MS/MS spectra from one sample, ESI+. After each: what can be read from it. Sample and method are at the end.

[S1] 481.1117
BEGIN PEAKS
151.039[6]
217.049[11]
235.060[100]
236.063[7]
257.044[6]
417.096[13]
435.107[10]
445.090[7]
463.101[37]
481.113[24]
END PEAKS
Tentative composition C25H21O10+. RT 4.7 min.
Peaks: 481.113 C25H21O10+ precursor; 463.101 C25H19O9+ (loss of H2O); 445.090 C25H17O8+ (loss of 2 H2O); 435.107 C24H19O8+ (loss of CH2O2); 417.096 C24H17O7+ (loss of CH2O2 + H2O); 257.044 C14H9O5+; 235.060 C12H11O5+; 217.049 C12H9O4+; 151.039 C8H7O3+

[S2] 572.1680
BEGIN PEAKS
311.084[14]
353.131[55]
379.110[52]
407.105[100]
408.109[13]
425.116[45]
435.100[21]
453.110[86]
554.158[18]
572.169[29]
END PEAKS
Ion C25H24F2N7O7+; neutral C25H23F2N7O7, RDBE 17; structure open. RT 4.8 min.
Peaks: 572.169 C25H24F2N7O7+ precursor; 554.158 C25H22F2N7O6+ (loss of H2O)

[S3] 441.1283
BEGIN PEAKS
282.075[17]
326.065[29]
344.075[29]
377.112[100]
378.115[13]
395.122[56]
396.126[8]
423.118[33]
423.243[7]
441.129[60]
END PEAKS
Likely formula C22H20N2O8 ([M+H]+, ion C22H21N2O8+). RT 4.8 min.
Peaks: 441.129 C22H21N2O8+ precursor; 423.118 C22H19N2O7+ (loss of H2O); 395.122 C21H19N2O6+ (loss of CH2O2); 377.112 C21H17N2O5+ (loss of CH2O2 + H2O); 344.075 C17H14NO7+ (loss of C5H7NO); 326.065 C17H12NO6+; 282.075 C16H12NO4+

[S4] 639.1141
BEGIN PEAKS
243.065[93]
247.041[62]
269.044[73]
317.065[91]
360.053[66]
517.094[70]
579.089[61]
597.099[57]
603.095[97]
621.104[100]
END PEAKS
Level 4: C25H30BrF3N2O9 | [M+H]+. RT 4.8 min.
Peaks: 621.104 C25H29BrF3N2O8+ (loss of H2O); 603.095 C25H27BrF3N2O7+ (loss of 2 H2O); 579.089 C23H28BrF2NO9+•; 360.053 C11H13F3NO9+; 269.044 C15H9O5+; 243.065 C14H11O4+

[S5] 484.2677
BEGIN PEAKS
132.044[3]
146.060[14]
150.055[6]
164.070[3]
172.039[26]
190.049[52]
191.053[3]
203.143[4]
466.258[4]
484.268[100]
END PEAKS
Ion formula C28H38NO6+; adduct and structure open. RT 5.0 min.
Peaks: 484.268 C28H38NO6+ precursor; 466.258 C28H36NO5+ (loss of H2O); 203.143 C14H19O+; 190.049 C10H8NO3+; 172.039 C10H6NO2+; 164.070 C9H10NO2+; 150.055 C8H8NO2+; 146.060 C9H8NO+; 132.044 C8H6NO+

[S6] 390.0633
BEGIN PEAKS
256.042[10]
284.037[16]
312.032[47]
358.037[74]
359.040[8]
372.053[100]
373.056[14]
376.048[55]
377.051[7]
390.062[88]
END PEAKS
Likely formula C18H15NO7S ([M+H]+, ion C18H16NO7S+). RT 5.1 min.
Peaks: 390.062 C18H16NO7S+ precursor; 376.048 C17H14NO7S+ (loss of CH2); 372.053 C18H14NO6S+ (loss of H2O); 358.037 C17H12NO6S+ (loss of CH4O); 312.032 C16H10NO4S+ (loss of C2H6O3); 284.037 C15H10NO3S+; 256.042 C14H10NO2S+

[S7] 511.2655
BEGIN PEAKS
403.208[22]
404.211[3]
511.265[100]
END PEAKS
Ion formula C28H40NaO7+; adduct and structure open. RT 5.1 min.
Chance of each structure for C28H40O7 [M+Na]+: Hydrocortisone buteprate, CCCC(=O)OC1(C(=O)COC(=O)CC)CCC2C3CCC4=CC(=O)CCC4(C)C3C(O)CC21C 34%; something else 66%
Peaks: 511.265 C28H40NaO7+ precursor; 403.208 C21H32NaO6+

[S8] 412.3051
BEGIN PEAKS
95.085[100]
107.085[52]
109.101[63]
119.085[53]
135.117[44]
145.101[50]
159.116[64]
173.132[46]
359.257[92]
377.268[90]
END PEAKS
Ion formula C23H42NO5+; adduct and structure open. RT 5.2 min.
Peaks: 377.268 C23H37O4+ (loss of H2O + NH3); 359.257 C23H35O3+ (loss of 2 H2O + NH3); 173.132 C13H17+; 159.116 C12H15+; 145.101 C11H13+; 135.117 C10H15+; 119.085 C9H11+; 109.101 C8H13+; 107.085 C8H11+; 95.085 C7H11+

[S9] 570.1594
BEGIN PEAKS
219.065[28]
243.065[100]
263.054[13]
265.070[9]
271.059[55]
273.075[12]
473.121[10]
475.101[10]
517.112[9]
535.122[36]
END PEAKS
Likely formula C28H24O12 ([M+NH4]+, ion C28H28NO12+). RT 5.2 min.
Peaks: 535.122 C28H23O11+ (loss of H2O + NH3); 517.112 C28H21O10+ (loss of 2 H2O + NH3); 475.101 C26H19O9+ (loss of C2H9NO3); 473.121 C27H21O8+ (loss of CH7NO4); 273.075 C15H13O5+; 271.059 C15H11O5+; 265.070 C13H13O6+; 263.054 C13H11O6+; 243.065 C14H11O4+; 219.065 C12H11O4+

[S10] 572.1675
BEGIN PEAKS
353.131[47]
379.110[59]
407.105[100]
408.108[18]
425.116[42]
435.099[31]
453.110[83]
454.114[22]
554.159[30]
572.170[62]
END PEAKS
C25H24F2N7O7+ fits the precursor and fragments; [M+H]+ of C25H23F2N7O7. Structure not assigned. RT 5.3 min.
Peaks: 572.170 C25H24F2N7O7+ precursor; 554.159 C25H22F2N7O6+ (loss of H2O)

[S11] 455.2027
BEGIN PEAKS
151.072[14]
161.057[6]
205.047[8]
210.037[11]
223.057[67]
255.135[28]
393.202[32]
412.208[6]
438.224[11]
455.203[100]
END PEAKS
Likely formula C24H32O7 ([M+Na]+, ion C24H32NaO7+). RT 5.4 min.
Peaks: 455.203 C24H32NaO7+ precursor; 393.202 C23H30NaO4+ (loss of CH2O3); 255.135 C15H20NaO2+; 223.057 C9H12NaO5+; 205.047 C9H10NaO4+; 161.057 C8H10NaO2+; 151.072 C7H12NaO2+

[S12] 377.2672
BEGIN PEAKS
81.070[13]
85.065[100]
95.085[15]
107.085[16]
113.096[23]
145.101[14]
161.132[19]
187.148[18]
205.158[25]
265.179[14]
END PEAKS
Ion formula C23H37O4+; adduct and structure open. RT 5.5 min.
Peaks: 265.179 C16H25O3+; 205.158 C14H21O+; 187.148 C14H19+; 161.132 C12H17+; 145.101 C11H13+; 113.096 C7H13O+; 107.085 C8H11+; 95.085 C7H11+; 85.065 C5H9O+; 81.070 C6H9+

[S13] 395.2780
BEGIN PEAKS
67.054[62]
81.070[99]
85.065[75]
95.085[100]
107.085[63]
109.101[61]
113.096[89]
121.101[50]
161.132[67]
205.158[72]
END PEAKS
Level 3: related to MG 18:3, with +C2H2O (+42.0106 Da). Formula C23H38O5, [M+H]+. Most simply an acetyl group added, position undetermined. The link is tentative. RT 5.5 min.
Peaks: 205.158 C14H21O+; 161.132 C12H17+; 109.101 C8H13+; 107.085 C8H11+; 95.085 C7H11+; 85.065 C5H9O+; 81.070 C6H9+; 67.054 C5H7+

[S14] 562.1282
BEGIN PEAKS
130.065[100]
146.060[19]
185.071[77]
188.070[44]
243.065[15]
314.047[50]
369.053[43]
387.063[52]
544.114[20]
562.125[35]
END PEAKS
Formula C26H17F2N7O6 ([M+H]+), rings plus double bonds: 21. No structure assigned. RT 5.5 min.
Peaks: 562.125 C26H18F2N7O6+ precursor; 185.071 C11H9N2O+; 146.060 C9H8NO+; 130.065 C9H8N+

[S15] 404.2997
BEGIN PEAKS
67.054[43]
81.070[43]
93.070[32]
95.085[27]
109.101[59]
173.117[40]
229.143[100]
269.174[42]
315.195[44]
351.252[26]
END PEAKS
Likely formula C21H38O6 ([M+NH4]+, ion C21H42NO6+). RT 5.5 min.
Peaks: 351.252 C21H35O4+ (loss of 2 H2O + NH3); 229.143 C12H21O4+; 173.117 C9H17O3+; 109.101 C8H13+; 95.085 C7H11+; 93.070 C7H9+; 81.070 C6H9+; 67.054 C5H7+

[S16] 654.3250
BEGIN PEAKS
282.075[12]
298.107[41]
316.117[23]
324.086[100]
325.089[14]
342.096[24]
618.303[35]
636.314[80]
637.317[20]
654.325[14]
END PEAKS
Likely formula C36H47NO10 ([M+H]+, ion C36H48NO10+). Class: Naphthalenes. RT 5.5 min.
Peaks: 654.325 C36H48NO10+ precursor; 636.314 C36H46NO9+ (loss of H2O); 618.303 C36H44NO8+ (loss of 2 H2O); 342.096 C18H16NO6+; 324.086 C18H14NO5+; 316.117 C17H18NO5+; 298.107 C17H16NO4+; 282.075 C16H12NO4+

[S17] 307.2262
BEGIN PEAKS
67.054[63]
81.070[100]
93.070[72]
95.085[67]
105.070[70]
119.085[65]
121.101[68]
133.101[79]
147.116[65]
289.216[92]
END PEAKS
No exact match. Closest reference: FA 18:3 ([M+H-H2O]+ 261.2213), shifted by +46.0055 (+CH2O2). That gives C19H31O3+. Treat the relationship as a lead only. RT 5.7 min.
Peaks: 289.216 C19H29O2+ (loss of H2O); 147.116 C11H15+; 133.101 C10H13+; 119.085 C9H11+; 105.070 C8H9+; 95.085 C7H11+; 93.070 C7H9+; 81.070 C6H9+; 67.054 C5H7+

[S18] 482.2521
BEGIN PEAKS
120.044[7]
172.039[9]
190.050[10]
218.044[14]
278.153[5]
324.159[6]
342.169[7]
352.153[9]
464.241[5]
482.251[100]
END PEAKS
Tentative composition C28H36NO6+. This ion alone may not settle the call. RT 5.8 min.
Peaks: 482.251 C28H36NO6+ precursor; 464.241 C28H34NO5+ (loss of H2O); 352.153 C21H22NO4+; 342.169 C20H24NO4+; 324.159 C20H22NO3+; 278.153 C19H20NO+; 218.044 C11H8NO4+; 190.050 C10H8NO3+; 172.039 C10H6NO2+; 120.044 C7H6NO+

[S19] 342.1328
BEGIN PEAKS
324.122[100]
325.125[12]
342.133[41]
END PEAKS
Likely formula C19H19NO5 ([M+H]+, ion C19H20NO5+). RT 5.8 min.
Peaks: 342.133 C19H20NO5+ precursor; 324.122 C19H18NO4+ (loss of H2O)

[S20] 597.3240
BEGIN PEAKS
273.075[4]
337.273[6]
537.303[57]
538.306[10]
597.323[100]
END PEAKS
Likely formula C29H50O11 ([M+Na]+, ion C29H50NaO11+). RT 5.9 min.
Peaks: 597.323 C29H50NaO11+ precursor; 537.303 C27H46NaO9+ (loss of C2H4O2); 337.273 C21H37O3+; 273.075 C15H13O5+

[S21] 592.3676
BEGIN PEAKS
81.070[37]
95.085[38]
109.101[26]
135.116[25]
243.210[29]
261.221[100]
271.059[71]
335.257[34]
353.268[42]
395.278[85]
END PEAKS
Likely formula C29H50O11 ([M+NH4]+, ion C29H54NO11+). This ion alone may not settle the call. RT 5.9 min.
Peaks: 395.278 C23H39O5+; 353.268 C21H37O4+; 335.257 C21H35O3+; 271.059 C15H11O5+; 261.221 C18H29O+; 243.210 C18H27+; 135.116 C10H15+; 109.101 C8H13+; 95.085 C7H11+; 81.070 C6H9+

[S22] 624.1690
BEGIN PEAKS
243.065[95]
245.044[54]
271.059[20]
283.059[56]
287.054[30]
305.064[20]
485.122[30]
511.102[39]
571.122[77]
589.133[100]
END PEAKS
Likely formula C31H26O13 ([M+NH4]+, ion C31H30NO13+). RT 6.3 min.
Peaks: 589.133 C31H25O12+ (loss of H2O + NH3); 571.122 C31H23O11+ (loss of 2 H2O + NH3); 511.102 C29H19O9+; 485.122 C28H21O8+; 305.064 C15H13O7+; 287.054 C15H11O6+; 283.059 C16H11O5+; 271.059 C15H11O5+; 245.044 C13H9O5+; 243.065 C14H11O4+

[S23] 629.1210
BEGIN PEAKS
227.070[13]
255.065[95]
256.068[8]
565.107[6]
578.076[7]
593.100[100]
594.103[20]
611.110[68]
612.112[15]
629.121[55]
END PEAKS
C21H25ClF3N6O11+ fits the precursor and fragments; [M+H]+ of C21H24ClF3N6O11. Structure not assigned. RT 6.3 min.
Peaks: 629.121 C21H25ClF3N6O11+ precursor; 611.110 C21H23ClF3N6O10+ (loss of H2O); 593.100 C21H21ClF3N6O9+ (loss of 2 H2O); 565.107 C19H23ClFN6O11+ (loss of C2H2F2)

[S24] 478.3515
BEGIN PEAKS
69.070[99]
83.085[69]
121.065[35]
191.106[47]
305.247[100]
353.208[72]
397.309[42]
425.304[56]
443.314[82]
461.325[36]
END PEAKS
Ion formula C28H48NO5+; adduct and structure open. RT 7.1 min.
Peaks: 461.325 C28H45O5+ (loss of NH3); 443.314 C28H43O4+ (loss of H2O + NH3); 425.304 C28H41O3+ (loss of 2 H2O + NH3); 397.309 C27H41O2+ (loss of CH7NO3); 305.247 C20H33O2+; 191.106 C12H15O2+; 121.065 C8H9O+; 83.085 C6H11+; 69.070 C5H9+

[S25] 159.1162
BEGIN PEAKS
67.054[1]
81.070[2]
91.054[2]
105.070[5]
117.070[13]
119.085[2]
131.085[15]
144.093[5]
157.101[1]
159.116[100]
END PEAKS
Ion formula C12H15+; adduct and structure open. RT 7.3 min.
Peaks: 159.116 C12H15+ precursor; 144.093 C11H12+•; 131.085 C10H11+ (loss of C2H4); 119.085 C9H11+ (loss of C3H4); 117.070 C9H9+ (loss of C3H6); 105.070 C8H9+ (loss of C4H6); 91.054 C7H7+ (loss of C5H8); 81.070 C6H9+ (loss of C6H6); 67.054 C5H7+ (loss of C7H8)

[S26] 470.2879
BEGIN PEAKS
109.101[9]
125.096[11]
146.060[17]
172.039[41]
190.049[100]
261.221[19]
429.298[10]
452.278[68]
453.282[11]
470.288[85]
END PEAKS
Ion formula C28H40NO5+; adduct and structure open. RT 7.4 min.
Peaks: 470.288 C28H40NO5+ precursor; 452.278 C28H38NO4+ (loss of H2O); 261.221 C18H29O+; 190.049 C10H8NO3+; 172.039 C10H6NO2+; 146.060 C9H8NO+; 125.096 C8H13O+; 109.101 C8H13+

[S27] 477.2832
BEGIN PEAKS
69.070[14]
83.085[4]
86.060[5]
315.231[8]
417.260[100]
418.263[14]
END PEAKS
Likely formula C25H42O7 ([M+Na]+, ion C25H42NaO7+). RT 7.7 min.
Peaks: 417.260 C23H38NaO5+ (loss of C2H4O2); 315.231 C21H31O2+; 83.085 C6H11+; 69.070 C5H9+

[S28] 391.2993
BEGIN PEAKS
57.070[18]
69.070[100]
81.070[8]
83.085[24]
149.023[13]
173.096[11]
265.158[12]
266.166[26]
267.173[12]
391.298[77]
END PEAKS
Tentative composition C28H39O+. This ion alone may not settle the call. RT 8.5 min.
Peaks: 391.298 C28H39O+ precursor; 267.173 C19H23O+; 266.166 C19H22O+•; 265.158 C19H21O+; 173.096 C12H13O+; 83.085 C6H11+; 81.070 C6H9+; 69.070 C5H9+; 57.070 C4H9+

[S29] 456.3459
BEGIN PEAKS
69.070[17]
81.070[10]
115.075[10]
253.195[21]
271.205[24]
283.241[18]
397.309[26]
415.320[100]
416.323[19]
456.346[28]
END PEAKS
Tentative composition C29H46NO3+. RT 8.7 min.
Peaks: 456.346 C29H46NO3+ precursor; 415.320 C27H43O3+ (loss of C2H3N); 397.309 C27H41O2+ (loss of C2H5NO); 283.241 C21H31+; 271.205 C19H27O+; 253.195 C19H25+; 115.075 C6H11O2+; 81.070 C6H9+; 69.070 C5H9+

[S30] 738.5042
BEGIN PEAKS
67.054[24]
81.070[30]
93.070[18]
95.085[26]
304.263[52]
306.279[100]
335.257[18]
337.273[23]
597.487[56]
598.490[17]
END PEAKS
Ion formula C41H73NO8P+; adduct and structure open. RT 8.7 min.
Peaks: 597.487 C39H65O4+; 337.273 C21H37O3+; 335.257 C21H35O3+; 306.279 C20H36NO+; 304.263 C20H34NO+; 95.085 C7H11+; 93.070 C7H9+; 81.070 C6H9+; 67.054 C5H7+

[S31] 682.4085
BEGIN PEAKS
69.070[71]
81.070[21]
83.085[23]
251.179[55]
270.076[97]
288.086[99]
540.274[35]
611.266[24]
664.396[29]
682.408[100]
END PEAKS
Formula only (level 4): C36H52FN7O5, [M+H]+. RT 9.3 min.
Peaks: 682.408 C36H53FN7O5+ precursor; 664.396 C36H51FN7O4+ (loss of H2O); 540.274 C29H37FN4O5+•; 288.086 C15H14NO5+; 270.076 C15H12NO4+; 251.179 C19H23+; 83.085 C6H11+; 81.070 C6H9+; 69.070 C5H9+

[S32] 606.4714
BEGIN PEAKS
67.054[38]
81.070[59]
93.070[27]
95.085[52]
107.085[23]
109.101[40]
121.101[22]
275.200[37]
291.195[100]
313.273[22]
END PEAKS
Likely formula C36H60O6 ([M+NH4]+, ion C36H64NO6+). RT 9.4 min.
Peaks: 313.273 C19H37O3+; 291.195 C18H27O3+; 275.200 C18H27O2+; 109.101 C8H13+; 107.085 C8H11+; 95.085 C7H11+; 93.070 C7H9+; 81.070 C6H9+; 67.054 C5H7+

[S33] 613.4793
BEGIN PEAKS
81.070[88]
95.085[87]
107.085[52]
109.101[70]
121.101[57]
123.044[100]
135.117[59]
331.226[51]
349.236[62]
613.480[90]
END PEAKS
Ion formula C37H66NaO5+; adduct and structure open. This ion alone may not settle the call. RT 10.8 min.
Peaks: 613.480 C37H66NaO5+ precursor; 349.236 C21H33O4+; 331.226 C21H31O3+; 135.117 C10H15+; 123.044 C7H7O2+; 109.101 C8H13+; 107.085 C8H11+; 95.085 C7H11+; 81.070 C6H9+

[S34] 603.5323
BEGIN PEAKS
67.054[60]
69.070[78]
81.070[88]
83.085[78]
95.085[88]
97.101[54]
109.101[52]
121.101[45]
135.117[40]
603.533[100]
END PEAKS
Likely formula C39H72O5 ([M+H-H2O]+, ion C39H71O4+). Class: Glycerolipids. RT 11.2 min.
Peaks: 603.533 C39H71O4+ precursor; 135.117 C10H15+; 109.101 C8H13+; 97.101 C7H13+; 95.085 C7H11+; 83.085 C6H11+; 81.070 C6H9+; 69.070 C5H9+; 67.054 C5H7+

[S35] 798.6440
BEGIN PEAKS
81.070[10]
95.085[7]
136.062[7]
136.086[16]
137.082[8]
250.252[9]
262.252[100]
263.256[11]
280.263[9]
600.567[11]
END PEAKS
Likely formula C46H87NO9 ([M+H]+, ion C46H88NO9+). Class: Sphingolipids. RT 11.3 min.
Peaks: 280.263 C18H34NO+; 262.252 C18H32N+; 250.252 C17H32N+; 95.085 C7H11+; 81.070 C6H9+

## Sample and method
Species: Alternaria
Acquired on: Q Exactive
Preparation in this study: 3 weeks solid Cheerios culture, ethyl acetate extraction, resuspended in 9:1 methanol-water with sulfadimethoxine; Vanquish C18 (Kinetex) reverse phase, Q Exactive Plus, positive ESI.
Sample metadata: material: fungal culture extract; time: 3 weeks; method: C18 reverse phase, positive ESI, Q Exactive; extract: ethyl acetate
Study: Chemical and Genetic Fungal Diversity
